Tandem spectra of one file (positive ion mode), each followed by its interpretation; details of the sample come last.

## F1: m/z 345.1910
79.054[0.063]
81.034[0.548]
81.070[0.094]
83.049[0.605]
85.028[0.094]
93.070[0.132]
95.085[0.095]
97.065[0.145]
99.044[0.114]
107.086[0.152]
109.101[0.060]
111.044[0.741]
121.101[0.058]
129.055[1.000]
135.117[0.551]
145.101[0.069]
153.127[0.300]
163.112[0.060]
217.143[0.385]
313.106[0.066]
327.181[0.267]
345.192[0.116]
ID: The ion is C17H29O7+. Estimated probability 0.93. RT 213 s.
Fragment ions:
79.054 C6H7+
81.034 C5H5O+
81.070 C6H9+
83.049 C5H7O+
85.028 C4H5O2+
93.070 C7H9+
95.085 C7H11+
97.065 C6H9O+
99.044 C5H7O2+
107.086 C8H11+
109.101 C8H13+
111.044 C6H7O2+
129.055 C6H9O3+
135.117 C10H15+
145.101 C11H13+
153.127 C10H17O+
163.112 C11H15O+
217.143 C11H21O4+
327.181 C17H27O6+
345.192 C17H29O7+ precursor

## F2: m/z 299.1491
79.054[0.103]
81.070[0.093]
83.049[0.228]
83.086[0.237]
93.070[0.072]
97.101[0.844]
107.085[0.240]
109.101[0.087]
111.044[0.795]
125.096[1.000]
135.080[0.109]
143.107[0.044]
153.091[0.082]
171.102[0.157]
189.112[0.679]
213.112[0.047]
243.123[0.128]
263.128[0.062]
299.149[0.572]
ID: The ion is C15H23O6+. Estimated probability 0.96. RT 204 s.
Fragment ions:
79.054 C6H7+
81.070 C6H9+
83.049 C5H7O+
83.086 C6H11+
93.070 C7H9+
97.101 C7H13+
107.085 C8H11+
109.101 C8H13+
111.044 C6H7O2+
143.107 C8H15O2+
153.091 C9H13O2+
171.102 C9H15O3+
189.112 C9H17O4+
213.112 C11H17O4+
243.123 C12H19O5+
263.128 C15H19O4+
299.149 C15H23O6+ precursor

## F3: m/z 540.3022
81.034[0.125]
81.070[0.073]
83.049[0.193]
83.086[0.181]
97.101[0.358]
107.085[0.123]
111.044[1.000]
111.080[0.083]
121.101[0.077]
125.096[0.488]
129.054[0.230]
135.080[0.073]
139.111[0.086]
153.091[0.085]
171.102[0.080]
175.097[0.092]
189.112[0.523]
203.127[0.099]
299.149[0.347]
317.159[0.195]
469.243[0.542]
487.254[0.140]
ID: Ion C24H46NO12+, likely [M+NH4]+ of C24H42O12; structure open. Estimated probability 0.99. RT 227 s.
Chance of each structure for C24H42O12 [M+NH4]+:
O=C(O)CCCCCCCC(=O)OCC(O)C(O)C(O)C(O)COC(=O)CCCCCCCC(=O)O (in silico) (15%)
something else (85%)
Fragment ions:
81.034 C5H5O+
81.070 C6H9+
83.049 C5H7O+
83.086 C6H11+
97.101 C7H13+
107.085 C8H11+
111.044 C6H7O2+
111.080 C7H11O+
129.054 C6H9O3+
139.111 C9H15O+
153.091 C9H13O2+
171.102 C9H15O3+
175.097 C8H15O4+
189.112 C9H17O4+
203.127 C10H19O4+
317.159 C15H25O7+
469.243 C24H37O9+
487.254 C24H39O10+

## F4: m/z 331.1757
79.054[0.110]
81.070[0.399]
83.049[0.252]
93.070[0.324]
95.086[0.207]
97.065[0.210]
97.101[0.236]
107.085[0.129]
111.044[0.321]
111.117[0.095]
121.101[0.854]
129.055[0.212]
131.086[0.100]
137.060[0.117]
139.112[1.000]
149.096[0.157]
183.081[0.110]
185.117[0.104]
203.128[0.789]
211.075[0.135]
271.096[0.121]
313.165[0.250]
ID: The ion is C16H27O7+. Estimated probability 0.98. RT 223 s.
Fragment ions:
79.054 C6H7+
81.070 C6H9+
83.049 C5H7O+
93.070 C7H9+
95.086 C7H11+
97.065 C6H9O+
97.101 C7H13+
107.085 C8H11+
111.044 C6H7O2+
111.117 C8H15+
129.055 C6H9O3+
131.086 C10H11+
137.060 C8H9O2+
139.112 C9H15O+
149.096 C10H13O+
183.081 C13H11O+
185.117 C10H17O3+
203.128 C10H19O4+
313.165 C16H25O6+

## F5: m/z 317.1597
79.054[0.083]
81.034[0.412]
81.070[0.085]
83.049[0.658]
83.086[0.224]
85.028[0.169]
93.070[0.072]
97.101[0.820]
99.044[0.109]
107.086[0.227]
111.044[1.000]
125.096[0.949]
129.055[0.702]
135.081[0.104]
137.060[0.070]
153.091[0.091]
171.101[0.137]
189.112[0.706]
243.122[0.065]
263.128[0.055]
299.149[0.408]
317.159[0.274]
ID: The ion is C15H25O7+. Estimated probability 0.99. RT 162 s.
Fragment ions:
79.054 C6H7+
81.034 C5H5O+
81.070 C6H9+
83.049 C5H7O+
83.086 C6H11+
85.028 C4H5O2+
93.070 C7H9+
97.101 C7H13+
99.044 C5H7O2+
107.086 C8H11+
111.044 C6H7O2+
129.055 C6H9O3+
137.060 C8H9O2+
153.091 C9H13O2+
171.101 C9H15O3+
189.112 C9H17O4+
243.122 C12H19O5+
263.128 C15H19O4+
299.149 C15H23O6+
317.159 C15H25O7+ precursor

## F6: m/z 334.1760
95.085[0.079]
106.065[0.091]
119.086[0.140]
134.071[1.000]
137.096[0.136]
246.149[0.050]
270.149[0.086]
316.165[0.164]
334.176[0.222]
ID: Ion C17H24N3O4+, likely [M+H]+ of C17H23N3O4; structure open. Estimated probability 0.87. RT 236 s.
Fragment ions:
95.085 C7H11+
106.065 C7H8N+
119.086 C9H11+
134.071 C7H8N3+
137.096 C9H13O+
246.149 C15H20NO2+
316.165 C17H22N3O3+
334.176 C17H24N3O4+ precursor

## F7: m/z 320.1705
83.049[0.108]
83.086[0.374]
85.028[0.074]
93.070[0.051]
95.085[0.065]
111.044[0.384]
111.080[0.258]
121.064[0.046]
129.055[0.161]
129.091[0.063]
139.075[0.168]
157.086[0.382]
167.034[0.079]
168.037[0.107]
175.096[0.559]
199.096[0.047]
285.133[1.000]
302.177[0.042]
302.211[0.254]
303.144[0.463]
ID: Ion C14H26NO7+, likely [M+NH4]+ of C14H22O7; structure open. Estimated probability 1.00. RT 183 s.
Fragment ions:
83.049 C5H7O+
83.086 C6H11+
85.028 C4H5O2+
93.070 C7H9+
95.085 C7H11+
111.044 C6H7O2+
111.080 C7H11O+
121.064 C8H9O+
129.055 C6H9O3+
129.091 C7H13O2+
139.075 C8H11O2+
157.086 C8H13O3+
167.034 C8H7O4+
175.096 C8H15O4+
199.096 C10H15O4+
285.133 C14H21O6+
303.144 C14H23O7+

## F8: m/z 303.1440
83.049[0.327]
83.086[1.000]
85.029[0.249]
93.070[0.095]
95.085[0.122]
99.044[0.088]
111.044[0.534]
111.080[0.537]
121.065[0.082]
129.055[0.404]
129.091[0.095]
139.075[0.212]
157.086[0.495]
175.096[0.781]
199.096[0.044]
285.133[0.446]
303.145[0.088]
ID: The ion is C14H23O7+. Estimated probability 1.00. Co-elutes with F7, which gives this ion as a fragment: possibly formed in the source. RT 183 s.
Fragment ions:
83.049 C5H7O+
83.086 C6H11+
85.029 C4H5O2+
93.070 C7H9+
95.085 C7H11+
99.044 C5H7O2+
111.044 C6H7O2+
111.080 C7H11O+
121.065 C8H9O+
129.055 C6H9O3+
129.091 C7H13O2+
139.075 C8H11O2+
157.086 C8H13O3+
175.096 C8H15O4+
199.096 C10H15O4+
285.133 C14H21O6+
303.145 C14H23O7+ precursor

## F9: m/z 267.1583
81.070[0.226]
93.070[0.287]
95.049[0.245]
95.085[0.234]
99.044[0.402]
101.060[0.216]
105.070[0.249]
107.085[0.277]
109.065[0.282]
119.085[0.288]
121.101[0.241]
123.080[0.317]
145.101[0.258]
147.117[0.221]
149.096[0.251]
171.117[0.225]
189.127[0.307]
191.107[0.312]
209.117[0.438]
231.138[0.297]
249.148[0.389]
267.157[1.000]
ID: Unassigned. RT 213 s.

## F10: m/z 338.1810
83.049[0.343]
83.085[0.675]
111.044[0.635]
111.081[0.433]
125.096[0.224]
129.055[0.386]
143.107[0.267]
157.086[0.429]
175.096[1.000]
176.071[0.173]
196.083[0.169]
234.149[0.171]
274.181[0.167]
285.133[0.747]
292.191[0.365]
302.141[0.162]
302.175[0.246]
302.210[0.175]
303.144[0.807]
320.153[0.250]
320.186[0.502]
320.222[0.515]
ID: Ion C14H28NO8+, likely [M+NH4]+ of C14H24O8; structure open. Estimated probability 0.95. RT 166 s.
Fragment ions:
83.049 C5H7O+
83.085 C6H11+
111.044 C6H7O2+
111.081 C7H11O+
129.055 C6H9O3+
143.107 C8H15O2+
157.086 C8H13O3+
175.096 C8H15O4+
176.071 C10H10NO2+
285.133 C14H21O6+
303.144 C14H23O7+

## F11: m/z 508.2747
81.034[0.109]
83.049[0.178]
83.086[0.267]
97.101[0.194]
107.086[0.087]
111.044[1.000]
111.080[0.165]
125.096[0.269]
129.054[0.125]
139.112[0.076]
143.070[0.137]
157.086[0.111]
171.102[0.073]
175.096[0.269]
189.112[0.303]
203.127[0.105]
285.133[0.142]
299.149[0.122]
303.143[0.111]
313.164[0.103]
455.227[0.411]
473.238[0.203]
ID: Ion C23H42NO11+, likely [M+NH4]+ of C23H38O11; structure open. Class: Carboxylic acids and derivatives. Estimated probability 0.92. RT 239 s.
Fragment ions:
81.034 C5H5O+
83.049 C5H7O+
83.086 C6H11+
97.101 C7H13+
107.086 C8H11+
111.044 C6H7O2+
111.080 C7H11O+
129.054 C6H9O3+
139.112 C9H15O+
143.070 C7H11O3+
157.086 C8H13O3+
171.102 C9H15O3+
175.096 C8H15O4+
189.112 C9H17O4+
203.127 C10H19O4+
285.133 C14H21O6+
299.149 C15H23O6+
303.143 C14H23O7+
313.164 C16H25O6+
455.227 C23H35O9+
473.238 C23H37O10+

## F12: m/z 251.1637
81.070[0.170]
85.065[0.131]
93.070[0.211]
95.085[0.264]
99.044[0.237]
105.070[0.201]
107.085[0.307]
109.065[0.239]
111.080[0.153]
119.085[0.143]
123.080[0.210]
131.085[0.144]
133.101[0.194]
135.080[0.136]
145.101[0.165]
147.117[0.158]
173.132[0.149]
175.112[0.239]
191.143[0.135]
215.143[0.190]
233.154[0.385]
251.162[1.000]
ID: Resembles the [M+H-H2O]+ spectrum of 2-Methyl-6-methylidene-9-propan-2-yl-11-oxatricyclo[6.2.1.01,5]undecan-8-ol (C=C1CC2(O)OC3(CC2C(C)C)C(C)CCC13, m/z 219.1743); the precursor differs by +O2. Ion formula C15H23O3+. The scaffold is a hypothesis. RT 231 s.
Fragment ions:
81.070 C6H9+
85.065 C5H9O+
93.070 C7H9+
95.085 C7H11+
99.044 C5H7O2+
105.070 C8H9+
107.085 C8H11+
109.065 C7H9O+
111.080 C7H11O+
119.085 C9H11+
131.085 C10H11+
133.101 C10H13+
145.101 C11H13+
147.117 C11H15+
173.132 C13H17+
191.143 C13H19O+
233.154 C15H21O2+
251.162 C15H23O3+ precursor

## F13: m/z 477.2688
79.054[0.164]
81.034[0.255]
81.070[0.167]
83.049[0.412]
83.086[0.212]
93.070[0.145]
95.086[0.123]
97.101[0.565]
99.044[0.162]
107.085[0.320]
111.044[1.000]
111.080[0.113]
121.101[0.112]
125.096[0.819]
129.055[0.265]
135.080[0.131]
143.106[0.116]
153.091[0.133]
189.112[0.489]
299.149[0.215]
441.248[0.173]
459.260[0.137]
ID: The ion is C23H41O10+. Estimated probability 0.96. RT 239 s.
Fragment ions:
79.054 C6H7+
81.034 C5H5O+
81.070 C6H9+
83.049 C5H7O+
83.086 C6H11+
93.070 C7H9+
95.086 C7H11+
97.101 C7H13+
99.044 C5H7O2+
107.085 C8H11+
111.044 C6H7O2+
111.080 C7H11O+
129.055 C6H9O3+
143.106 C8H15O2+
153.091 C9H13O2+
189.112 C9H17O4+
299.149 C15H23O6+
441.248 C23H37O8+
459.260 C23H39O9+

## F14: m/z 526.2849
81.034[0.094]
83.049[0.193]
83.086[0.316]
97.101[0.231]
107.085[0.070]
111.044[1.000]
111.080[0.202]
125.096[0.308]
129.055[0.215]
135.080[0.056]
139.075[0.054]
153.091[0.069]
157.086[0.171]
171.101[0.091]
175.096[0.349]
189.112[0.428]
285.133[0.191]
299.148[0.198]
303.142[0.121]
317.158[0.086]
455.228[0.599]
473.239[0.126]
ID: Ion C23H44NO12+, likely [M+NH4]+ of C23H40O12; structure open. Estimated probability 1.00. RT 215 s.
Fragment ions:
81.034 C5H5O+
83.049 C5H7O+
83.086 C6H11+
97.101 C7H13+
107.085 C8H11+
111.044 C6H7O2+
111.080 C7H11O+
129.055 C6H9O3+
139.075 C8H11O2+
153.091 C9H13O2+
157.086 C8H13O3+
171.101 C9H15O3+
175.096 C8H15O4+
189.112 C9H17O4+
285.133 C14H21O6+
455.228 C23H35O9+
473.239 C23H37O10+

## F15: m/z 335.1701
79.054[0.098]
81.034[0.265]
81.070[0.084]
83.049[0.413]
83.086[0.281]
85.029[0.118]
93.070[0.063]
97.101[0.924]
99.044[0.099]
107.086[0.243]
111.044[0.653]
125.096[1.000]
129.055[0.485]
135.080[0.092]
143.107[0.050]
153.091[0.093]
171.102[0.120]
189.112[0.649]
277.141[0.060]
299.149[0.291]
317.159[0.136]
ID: Ion C15H27O8+, likely [M+H]+ of C15H26O8; structure open. Estimated probability 0.86. RT 175 s.
Fragment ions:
79.054 C6H7+
81.034 C5H5O+
81.070 C6H9+
83.049 C5H7O+
83.086 C6H11+
85.029 C4H5O2+
93.070 C7H9+
97.101 C7H13+
99.044 C5H7O2+
107.086 C8H11+
111.044 C6H7O2+
129.055 C6H9O3+
143.107 C8H15O2+
153.091 C9H13O2+
171.102 C9H15O3+
189.112 C9H17O4+
299.149 C15H23O6+
317.159 C15H25O7+

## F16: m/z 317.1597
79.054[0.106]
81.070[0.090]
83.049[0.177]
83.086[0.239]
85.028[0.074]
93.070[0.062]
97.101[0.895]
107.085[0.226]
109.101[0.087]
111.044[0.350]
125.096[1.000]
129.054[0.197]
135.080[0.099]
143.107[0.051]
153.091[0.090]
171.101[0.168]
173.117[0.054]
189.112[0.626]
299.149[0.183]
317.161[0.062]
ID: The ion is C15H25O7+. Estimated probability 0.99. RT 203 s.
Fragment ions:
79.054 C6H7+
81.070 C6H9+
83.049 C5H7O+
83.086 C6H11+
85.028 C4H5O2+
93.070 C7H9+
97.101 C7H13+
107.085 C8H11+
109.101 C8H13+
111.044 C6H7O2+
129.054 C6H9O3+
143.107 C8H15O2+
153.091 C9H13O2+
171.101 C9H15O3+
173.117 C9H17O3+
189.112 C9H17O4+
299.149 C15H23O6+
317.161 C15H25O7+ precursor

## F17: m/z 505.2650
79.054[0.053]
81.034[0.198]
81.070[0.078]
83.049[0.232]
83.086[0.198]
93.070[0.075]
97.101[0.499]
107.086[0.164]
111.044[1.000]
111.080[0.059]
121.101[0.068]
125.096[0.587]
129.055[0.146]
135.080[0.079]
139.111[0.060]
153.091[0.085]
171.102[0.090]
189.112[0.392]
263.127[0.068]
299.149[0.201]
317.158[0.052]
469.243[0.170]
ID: The ion is C24H41O11+. Estimated probability 0.99. RT 222 s.
Fragment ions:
79.054 C6H7+
81.034 C5H5O+
81.070 C6H9+
83.049 C5H7O+
83.086 C6H11+
93.070 C7H9+
97.101 C7H13+
107.086 C8H11+
111.044 C6H7O2+
111.080 C7H11O+
129.055 C6H9O3+
139.111 C9H15O+
153.091 C9H13O2+
171.102 C9H15O3+
189.112 C9H17O4+
263.127 C15H19O4+
299.149 C15H23O6+
469.243 C24H37O9+

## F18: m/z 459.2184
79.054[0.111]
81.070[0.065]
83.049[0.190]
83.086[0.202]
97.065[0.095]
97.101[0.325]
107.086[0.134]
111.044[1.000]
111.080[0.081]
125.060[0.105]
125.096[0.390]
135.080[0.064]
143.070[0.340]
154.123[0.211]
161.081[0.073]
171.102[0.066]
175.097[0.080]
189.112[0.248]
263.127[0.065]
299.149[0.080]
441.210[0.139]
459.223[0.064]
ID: The ion is best explained as C17H35N2O12+. RT 229 s.
Fragment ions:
79.054 C6H7+
81.070 C6H9+
83.049 C5H7O+
83.086 C6H11+
97.065 C6H9O+
97.101 C7H13+
107.086 C8H11+
111.044 C6H7O2+
111.080 C7H11O+
125.060 C7H9O2+
143.070 C7H11O3+
154.123 C9H16NO+
161.081 C7H13O4+
171.102 C9H15O3+
175.097 C8H15O4+
189.112 C9H17O4+
263.127 C15H19O4+
299.149 C15H23O6+
459.223 C17H35N2O12+ precursor

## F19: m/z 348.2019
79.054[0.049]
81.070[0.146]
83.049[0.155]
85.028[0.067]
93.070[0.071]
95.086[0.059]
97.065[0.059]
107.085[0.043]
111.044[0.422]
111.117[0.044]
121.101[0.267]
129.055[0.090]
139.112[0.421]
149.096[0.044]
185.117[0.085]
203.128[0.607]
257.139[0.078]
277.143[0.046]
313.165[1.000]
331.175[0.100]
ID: Ion C16H30NO7+, likely [M+NH4]+ of C16H26O7; structure open. Estimated probability 0.98. RT 226 s.
Chance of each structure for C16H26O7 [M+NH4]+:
10-(5-carboxypentanoyloxy)-10-oxodecanoic acid, O=C(O)CCCCCCCCC(=O)OC(=O)CCCCC(=O)O (22%)
O=C(O)CCCCCCCCC(=O)OC1COC2C(O)COC12 (in silico) (12%)
something else (66%)
Fragment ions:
79.054 C6H7+
81.070 C6H9+
83.049 C5H7O+
85.028 C4H5O2+
93.070 C7H9+
95.086 C7H11+
97.065 C6H9O+
107.085 C8H11+
111.044 C6H7O2+
111.117 C8H15+
129.055 C6H9O3+
139.112 C9H15O+
149.096 C10H13O+
185.117 C10H17O3+
203.128 C10H19O4+
257.139 C13H21O5+
277.143 C16H21O4+
313.165 C16H25O6+
331.175 C16H27O7+

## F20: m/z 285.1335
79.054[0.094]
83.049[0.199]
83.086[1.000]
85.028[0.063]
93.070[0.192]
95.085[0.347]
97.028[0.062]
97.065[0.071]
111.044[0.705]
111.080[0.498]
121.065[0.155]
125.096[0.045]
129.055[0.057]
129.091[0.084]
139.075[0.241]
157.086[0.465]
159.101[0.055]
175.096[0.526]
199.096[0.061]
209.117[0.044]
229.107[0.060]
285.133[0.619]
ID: Ion formula probably C14H21O6+. Estimated probability 0.63. RT 183 s.
Fragment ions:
79.054 C6H7+
83.049 C5H7O+
83.086 C6H11+
85.028 C4H5O2+
93.070 C7H9+
95.085 C7H11+
97.028 C5H5O2+
97.065 C6H9O+
111.044 C6H7O2+
111.080 C7H11O+
121.065 C8H9O+
129.055 C6H9O3+
129.091 C7H13O2+
139.075 C8H11O2+
157.086 C8H13O3+
159.101 C8H15O3+
175.096 C8H15O4+
199.096 C10H15O4+
209.117 C12H17O3+
229.107 C11H17O5+
285.133 C14H21O6+ precursor

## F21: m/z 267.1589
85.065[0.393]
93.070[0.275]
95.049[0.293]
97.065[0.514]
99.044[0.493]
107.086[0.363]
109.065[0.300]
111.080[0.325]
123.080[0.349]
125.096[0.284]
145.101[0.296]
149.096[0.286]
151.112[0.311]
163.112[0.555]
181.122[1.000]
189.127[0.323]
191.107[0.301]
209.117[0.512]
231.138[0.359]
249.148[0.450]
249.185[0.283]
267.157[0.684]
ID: Unassigned. RT 193 s.

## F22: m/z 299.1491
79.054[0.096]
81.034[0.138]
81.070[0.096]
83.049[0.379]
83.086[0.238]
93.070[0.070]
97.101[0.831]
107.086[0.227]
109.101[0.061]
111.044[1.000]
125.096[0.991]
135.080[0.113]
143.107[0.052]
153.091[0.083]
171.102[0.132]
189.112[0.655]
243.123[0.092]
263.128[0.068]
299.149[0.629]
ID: The ion is C15H23O6+. Estimated probability 0.96. RT 179 s.
Fragment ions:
79.054 C6H7+
81.034 C5H5O+
81.070 C6H9+
83.049 C5H7O+
83.086 C6H11+
93.070 C7H9+
97.101 C7H13+
107.086 C8H11+
109.101 C8H13+
111.044 C6H7O2+
143.107 C8H15O2+
153.091 C9H13O2+
171.102 C9H15O3+
189.112 C9H17O4+
243.123 C12H19O5+
263.128 C15H19O4+
299.149 C15H23O6+ precursor

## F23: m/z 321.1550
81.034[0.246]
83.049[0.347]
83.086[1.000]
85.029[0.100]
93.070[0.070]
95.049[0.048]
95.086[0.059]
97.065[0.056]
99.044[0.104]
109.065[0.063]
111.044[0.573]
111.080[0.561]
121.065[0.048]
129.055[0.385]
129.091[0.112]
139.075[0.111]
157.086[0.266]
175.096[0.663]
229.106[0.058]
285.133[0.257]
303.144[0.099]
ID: Ion C14H25O8+, likely [M+H]+ of C14H24O8; structure open. Estimated probability 0.86. RT 165 s.
Fragment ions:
81.034 C5H5O+
83.049 C5H7O+
83.086 C6H11+
85.029 C4H5O2+
93.070 C7H9+
95.049 C6H7O+
95.086 C7H11+
97.065 C6H9O+
99.044 C5H7O2+
109.065 C7H9O+
111.044 C6H7O2+
111.080 C7H11O+
121.065 C8H9O+
129.055 C6H9O3+
129.091 C7H13O2+
139.075 C8H11O2+
157.086 C8H13O3+
175.096 C8H15O4+
229.106 C11H17O5+
285.133 C14H21O6+
303.144 C14H23O7+

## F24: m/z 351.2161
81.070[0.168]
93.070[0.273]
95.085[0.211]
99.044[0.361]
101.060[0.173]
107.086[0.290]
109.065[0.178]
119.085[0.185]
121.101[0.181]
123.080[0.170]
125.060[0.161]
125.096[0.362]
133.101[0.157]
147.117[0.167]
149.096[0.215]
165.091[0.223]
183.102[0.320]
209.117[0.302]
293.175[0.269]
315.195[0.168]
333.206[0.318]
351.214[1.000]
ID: Unassigned. RT 239 s.

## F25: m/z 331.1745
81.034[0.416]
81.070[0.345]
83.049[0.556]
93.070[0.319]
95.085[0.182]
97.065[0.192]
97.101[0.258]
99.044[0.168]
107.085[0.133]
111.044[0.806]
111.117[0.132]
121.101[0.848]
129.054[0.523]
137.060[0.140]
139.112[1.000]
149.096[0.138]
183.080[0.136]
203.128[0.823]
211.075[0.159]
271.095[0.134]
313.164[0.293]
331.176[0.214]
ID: The ion is C16H27O7+. Estimated probability 0.98. RT 200 s.
Fragment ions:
81.034 C5H5O+
81.070 C6H9+
83.049 C5H7O+
93.070 C7H9+
95.085 C7H11+
97.065 C6H9O+
97.101 C7H13+
99.044 C5H7O2+
107.085 C8H11+
111.044 C6H7O2+
111.117 C8H15+
129.054 C6H9O3+
137.060 C8H9O2+
139.112 C9H15O+
149.096 C10H13O+
183.080 C13H11O+
203.128 C10H19O4+
313.164 C16H25O6+
331.176 C16H27O7+ precursor

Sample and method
Source given for the study: Homo sapiens
MS platform: Q Exactive
Preparation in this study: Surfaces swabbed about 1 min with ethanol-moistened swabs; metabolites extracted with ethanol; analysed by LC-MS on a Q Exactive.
Extract: ethanol
Material: surface swab
Setting: house
Dataset: Homechem LCMS data
